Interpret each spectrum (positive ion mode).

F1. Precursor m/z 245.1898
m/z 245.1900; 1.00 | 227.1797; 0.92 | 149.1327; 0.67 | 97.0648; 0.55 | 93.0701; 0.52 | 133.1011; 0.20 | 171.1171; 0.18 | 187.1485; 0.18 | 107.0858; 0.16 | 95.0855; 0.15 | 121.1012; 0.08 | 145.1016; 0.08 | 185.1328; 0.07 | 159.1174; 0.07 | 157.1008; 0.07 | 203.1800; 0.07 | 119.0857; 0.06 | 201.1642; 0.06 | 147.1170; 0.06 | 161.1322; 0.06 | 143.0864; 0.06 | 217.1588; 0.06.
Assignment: Composition C17H25O+; not identified further. tR 435 s.
Assigned peaks: m/z 93.0701 C7H9+; m/z 95.0855 C7H11+; m/z 97.0648 C6H9O+; m/z 107.0858 C8H11+; m/z 119.0857 C9H11+; m/z 121.1012 C9H13+; m/z 133.1011 C10H13+; m/z 143.0864 C11H11+; m/z 145.1016 C11H13+; m/z 147.1170 C11H15+ (C6H10O lost); m/z 149.1327 C11H17+ (C6H8O lost); m/z 157.1008 C12H13+ (C5H12O lost); m/z 159.1174 C12H15+ (C5H10O lost); m/z 161.1322 C12H17+ (C5H8O lost); m/z 171.1171 C13H15+ (C4H10O lost); m/z 185.1328 C14H17+ (C3H8O lost); m/z 187.1485 C14H19+ (C3H6O lost); m/z 201.1642 C15H21+ (C2H4O lost); m/z 203.1800 C15H23+ (C2H2O lost); m/z 217.1588 C15H21O+ (C2H4 lost); m/z 227.1797 C17H23+ (H2O lost); m/z 245.1900 C17H25O+ precursor

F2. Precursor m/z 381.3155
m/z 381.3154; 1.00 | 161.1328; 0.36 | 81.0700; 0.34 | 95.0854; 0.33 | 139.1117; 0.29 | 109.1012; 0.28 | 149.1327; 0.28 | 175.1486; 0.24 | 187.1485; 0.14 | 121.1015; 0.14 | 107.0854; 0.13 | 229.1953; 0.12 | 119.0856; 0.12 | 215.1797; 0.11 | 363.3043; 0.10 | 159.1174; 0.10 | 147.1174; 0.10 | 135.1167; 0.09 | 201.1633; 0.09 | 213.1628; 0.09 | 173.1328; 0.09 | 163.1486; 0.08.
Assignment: Composition C27H41O+; not identified further. tR 435 s.
Assigned peaks: m/z 81.0700 C6H9+; m/z 95.0854 C7H11+; m/z 107.0854 C8H11+; m/z 109.1012 C8H13+; m/z 119.0856 C9H11+; m/z 121.1015 C9H13+; m/z 135.1167 C10H15+; m/z 139.1117 C9H15O+; m/z 147.1174 C11H15+; m/z 149.1327 C11H17+; m/z 159.1174 C12H15+; m/z 161.1328 C12H17+; m/z 163.1486 C12H19+; m/z 173.1328 C13H17+; m/z 175.1486 C13H19+; m/z 187.1485 C14H19+; m/z 201.1633 C15H21+; m/z 215.1797 C16H23+; m/z 229.1953 C17H25+; m/z 363.3043 C27H39+ (H2O lost); m/z 381.3154 C27H41O+ precursor

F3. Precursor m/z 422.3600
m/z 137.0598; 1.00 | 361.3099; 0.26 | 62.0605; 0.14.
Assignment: Unknown. tR 444 s.

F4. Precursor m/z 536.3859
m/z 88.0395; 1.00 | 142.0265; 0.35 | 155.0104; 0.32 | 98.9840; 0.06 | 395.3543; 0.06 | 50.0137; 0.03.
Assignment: Not annotated. tR 447 s.

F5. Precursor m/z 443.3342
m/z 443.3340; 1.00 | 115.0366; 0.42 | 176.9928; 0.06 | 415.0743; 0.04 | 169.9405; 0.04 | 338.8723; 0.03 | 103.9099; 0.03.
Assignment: No annotation. tR 432 s.

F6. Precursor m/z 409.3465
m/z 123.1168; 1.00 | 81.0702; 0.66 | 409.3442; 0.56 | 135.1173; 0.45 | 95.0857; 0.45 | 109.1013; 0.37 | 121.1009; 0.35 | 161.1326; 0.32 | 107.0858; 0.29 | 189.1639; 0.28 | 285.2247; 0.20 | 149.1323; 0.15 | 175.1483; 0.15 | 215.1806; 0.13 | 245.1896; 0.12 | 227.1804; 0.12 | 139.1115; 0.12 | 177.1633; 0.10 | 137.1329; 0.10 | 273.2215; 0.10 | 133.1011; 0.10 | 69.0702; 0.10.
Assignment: Not annotated. tR 435 s.

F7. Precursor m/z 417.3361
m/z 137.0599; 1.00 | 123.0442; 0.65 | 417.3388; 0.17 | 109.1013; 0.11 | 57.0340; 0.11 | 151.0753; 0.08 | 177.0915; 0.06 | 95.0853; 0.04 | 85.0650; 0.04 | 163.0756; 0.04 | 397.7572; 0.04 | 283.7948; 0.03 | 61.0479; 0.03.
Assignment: Composition C27H45O3+; not identified further. tR 433 s.
Assigned peaks: m/z 57.0340 C3H5O+; m/z 85.0650 C5H9O+; m/z 95.0853 C7H11+; m/z 109.1013 C8H13+; m/z 123.0442 C7H7O2+; m/z 137.0599 C8H9O2+; m/z 151.0753 C9H11O2+; m/z 177.0915 C11H13O2+; m/z 417.3388 C27H45O3+ precursor

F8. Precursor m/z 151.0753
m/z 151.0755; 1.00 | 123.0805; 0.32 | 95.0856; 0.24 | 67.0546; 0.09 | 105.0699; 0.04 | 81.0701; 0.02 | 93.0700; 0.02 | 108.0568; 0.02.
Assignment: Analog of 4-Methylcatechol (Cc1ccc(O)c(O)c1); mass difference +26.0157, +C2H2. So [M+H]+ of C9H10O2. Suggests C2H2 more (two carbons and a double bond). The scaffold is a hypothesis. tR 452 s.
Assigned peaks: m/z 67.0546 C5H7+ (C4H4O2 lost); m/z 81.0701 C6H9+ (C3H2O2 lost); m/z 93.0700 C7H9+ (C2H2O2 lost); m/z 95.0856 C7H11+ (C2O2 lost); m/z 105.0699 C8H9+ (CH2O2 lost); m/z 123.0805 C8H11O+ (CO lost); m/z 151.0755 C9H11O2+ precursor

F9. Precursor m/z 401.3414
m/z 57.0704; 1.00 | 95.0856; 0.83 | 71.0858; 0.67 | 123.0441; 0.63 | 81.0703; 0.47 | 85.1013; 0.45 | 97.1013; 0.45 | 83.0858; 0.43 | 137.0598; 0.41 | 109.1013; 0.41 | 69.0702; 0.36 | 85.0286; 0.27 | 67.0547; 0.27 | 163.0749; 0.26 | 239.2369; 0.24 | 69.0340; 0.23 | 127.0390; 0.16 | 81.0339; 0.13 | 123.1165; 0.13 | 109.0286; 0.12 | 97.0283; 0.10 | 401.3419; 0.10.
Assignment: Composition C27H45O2+; not identified further. Another ion of the same compound would help confirm this. tR 442 s.
Assigned peaks: m/z 57.0704 C4H9+; m/z 67.0547 C5H7+; m/z 69.0340 C4H5O+; m/z 69.0702 C5H9+; m/z 71.0858 C5H11+; m/z 81.0339 C5H5O+; m/z 81.0703 C6H9+; m/z 83.0858 C6H11+; m/z 85.0286 C4H5O2+; m/z 85.1013 C6H13+; m/z 95.0856 C7H11+; m/z 97.0283 C5H5O2+; m/z 97.1013 C7H13+; m/z 109.0286 C6H5O2+; m/z 109.1013 C8H13+; m/z 123.0441 C7H7O2+; m/z 123.1165 C9H15+; m/z 137.0598 C8H9O2+; m/z 163.0749 C10H11O2+; m/z 239.2369 C16H31O+; m/z 401.3419 C27H45O2+ precursor

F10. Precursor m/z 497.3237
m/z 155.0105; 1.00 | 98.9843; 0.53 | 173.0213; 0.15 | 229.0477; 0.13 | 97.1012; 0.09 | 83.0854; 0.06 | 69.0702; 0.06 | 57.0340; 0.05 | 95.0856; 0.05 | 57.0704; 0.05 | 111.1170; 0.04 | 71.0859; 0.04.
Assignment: Lipid LPG O-18:1 (C24H49O8P, [M+H]+); chains and positions are not fixed. tR 444 s.
Assigned peaks: m/z 57.0340 C3H5O+; m/z 57.0704 C4H9+; m/z 69.0702 C5H9+; m/z 71.0859 C5H11+; m/z 83.0854 C6H11+; m/z 95.0856 C7H11+; m/z 97.1012 C7H13+; m/z 98.9843 H4O4P+; m/z 111.1170 C8H15+; m/z 155.0105 C3H8O5P+; m/z 173.0213 C3H10O6P+; m/z 229.0477 C6H14O7P+

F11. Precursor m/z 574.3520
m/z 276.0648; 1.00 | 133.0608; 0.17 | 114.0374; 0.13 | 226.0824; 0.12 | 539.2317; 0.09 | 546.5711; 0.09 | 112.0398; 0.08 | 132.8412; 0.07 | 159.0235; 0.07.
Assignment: Unassigned. tR 438 s.

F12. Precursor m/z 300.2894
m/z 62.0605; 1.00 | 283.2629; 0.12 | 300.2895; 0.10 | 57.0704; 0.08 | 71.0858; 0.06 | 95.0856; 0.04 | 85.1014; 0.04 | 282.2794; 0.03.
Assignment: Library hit: Palmitoylethanolamide; C18H37NO2; [M+H]+; C(CCCCCCCCCCCCC)CC(=O)NCCO. In shorthand, NAE 16:0. Chain isomers are possible. Belongs to Organic acids and derivatives > Carboximidic acids and derivatives. tR 433 s.
Assigned peaks: m/z 57.0704 C4H9+; m/z 62.0605 C2H8NO+; m/z 71.0858 C5H11+; m/z 85.1014 C6H13+; m/z 95.0856 C7H11+; m/z 282.2794 C18H36NO+ (H2O lost); m/z 283.2629 C18H35O2+ (NH3 lost); m/z 300.2895 C18H38NO2+ precursor

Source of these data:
Source: Mus musculus
Mass spectrometer: Q Exactive
This injection: setting: normal light:dark cycle; treatment: heat-killed Mycobacterium vaccae immunization (vs vehicle); method: C18 reverse phase, positive mode, Q Exactive; latitude and longitude as deposited: 40.10 N, 107.25 W; social defeat: SD; strain: C57BL/6N; material: feces; time: day -1
Project: ONR Primary - Stool
Repository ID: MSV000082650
